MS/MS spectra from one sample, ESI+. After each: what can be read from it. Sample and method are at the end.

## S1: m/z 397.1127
Vs, over 60%:
70.0655 [C4H8N+] / 265.0701 [C12H10N4NaO2+] / 397.1124 [C17H18N4NaO6+ (precursor)]
S, 25 to 60%:
86.0966 [C5H12N+] / 116.0708 [C5H10NO2+] / 307.0798 [C14H12N4NaO3+]
M, 5 to 25%:
60.0450 [C2H6NO+] / 72.0810 [C4H10N+] / 120.0812 [C8H10N+] / 155.0315 [C5H8NaO4+] / 208.1412 / 229.1546 / 266.1141 [C12H16N3O4+] / 279.0852
Assignment: Likely formula C17H18N4O6 ([M+Na]+, ion C17H18N4NaO6+). Another ion of the same compound would help confirm this. Estimated probability 0.92. Eluted at 4.6 min.

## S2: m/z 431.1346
Vs, over 60%:
177.0549 [C10H9O3+]
S, 25 to 60%:
151.0392 [C8H7O3+] / 219.0655 [C12H11O4+]
M, 5 to 25%:
145.0287 [C9H5O2+] / 231.0665 [C13H11O4+] / 353.1028 [C20H17O6+]
W, up to 5%:
199.0390 / 325.1086
Assignment: Likely formula C22H22O9 ([M+H]+, ion C22H23O9+). Estimated probability 0.99. Eluted at 7.2 min.

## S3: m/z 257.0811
Vs, over 60%:
163.0391 [C9H7O3+]
S, 25 to 60%:
135.0441 [C8H7O2+] / 229.0863 [C14H13O3+] / 239.0707 [C15H11O3+] / 257.0811 [C15H13O4+ (precursor)]
M, 5 to 25%:
107.0492 [C7H7O+] / 119.0497 [C8H7O+] / 123.0444 [C7H7O2+] / 147.0445 [C9H7O2+] / 211.0746
W, up to 5%:
117.0336 / 167.0859 / 168.0891
Assignment: Likely formula C15H12O4 ([M+H]+, ion C15H13O4+). Estimated probability 0.80. Eluted at 8.2 min.
Ranked candidates for C15H12O4 [M+H]+: 5-hydroxy-3-(4-hydroxyphenyl)-2,3-dihydrochromen-4-one, O=C1c2c(O)cccc2OCC1c1ccc(O)cc1 7% | 2-Dehydro-O-desmethylangolensin, C=C(C(=O)c1ccc(O)cc1O)c1ccc(O)cc1 5% | other 88%

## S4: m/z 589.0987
Vs, over 60%:
153.0184 [C7H5O4+] / 273.0398 [C14H9O6+] / 299.0554 [C16H11O6+]
S, 25 to 60%:
303.0508 [C15H11O7+]
M, 5 to 25%:
147.0443 [C9H7O2+] / 163.0390 [C9H7O3+] / 171.0293 [C7H7O5+] / 285.0400 [C15H9O6+] / 289.0708 [C15H13O6+] / 302.0421 [C15H10O7+•]
W, up to 5%:
99.0036 / 113.8785 / 118.9842 / 287.0548 [C15H11O6+]
Assignment: Composition C30H21O13+; not identified further. Estimated probability 0.95. Eluted at 9.2 min.

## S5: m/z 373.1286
Vs, over 60%:
373.1286 [C20H21O7+ (precursor)]
S, 25 to 60%:
343.0817 [C18H15O7+]
M, 5 to 25%:
358.1050 [C19H18O7+•]
W, up to 5%:
82.0260 / 187.0461 / 187.0698 / 274.9897
Assignment: Likely formula C20H20O7 ([M+H]+, ion C20H21O7+). Class: Flavonoids. Estimated probability 0.92. Eluted at 10.0 min.
Ranked candidates for C20H20O7 [M+H]+: Tangeritin, COc1ccc(-c2cc(=O)c3c(OC)c(OC)c(OC)c(OC)c3o2)cc1 33% | 3,4',5,6,7-Pentamethoxyflavone, COc1ccc(-c2oc3cc(OC)c(OC)c(OC)c3c(=O)c2OC)cc1 5% | other 62%

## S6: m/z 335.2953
Vs, over 60%:
67.0547 [C5H7+] / 81.0702 [C6H9+] / 95.0856 [C7H11+] / 335.2946 [C22H39O2+ (precursor)]
S, 25 to 60%:
109.1014 [C8H13+] / 123.1170 [C9H15+]
M, 5 to 25%:
57.0704 [C4H9+] / 69.0703 [C5H9+] / 71.0859 [C5H11+] / 83.0857 [C6H11+] / 90.9770 / 97.1012 [C7H13+] / 121.1017 [C9H13+] / 137.1324 [C10H17+]
Assignment: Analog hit: FA 20:2;O | [M+H-H2O]+ | delta +28.0313 | +C2H4. That gives C22H39O2+. Probably C2H4 more (chain two carbons longer, or two methyls); the site is not known. The link is tentative. Eluted at 11.7 min.

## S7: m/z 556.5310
Vs, over 60%:
270.2795 [C17H36NO+] / 538.5203 [C34H68NO3+]
S, 25 to 60%:
60.0449 [C2H6NO+] / 81.0701 [C6H9+] / 83.0860 [C6H11+] / 95.0858 [C7H11+] / 252.2688 [C17H34N+]
M, 5 to 25%:
67.0546 [C5H7+] / 69.0703 [C5H9+] / 97.1012 [C7H13+] / 109.1015 [C8H13+] / 268.2651 / 520.5091 [C34H66NO2+] / 556.5361 [C34H70NO4+ (precursor)]
Assignment: Likely formula C34H69NO4 ([M+H]+, ion C34H70NO4+). Class: Sphingolipids. Estimated probability 0.99. Eluted at 12.1 min.

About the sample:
Mass spectrometer: Q Exactive
Medium: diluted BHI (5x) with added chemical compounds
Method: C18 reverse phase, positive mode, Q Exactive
Extract: methanol-water (1:1)
Setting: anaerobic culture
Run type: medium control
Time: 120 h
Data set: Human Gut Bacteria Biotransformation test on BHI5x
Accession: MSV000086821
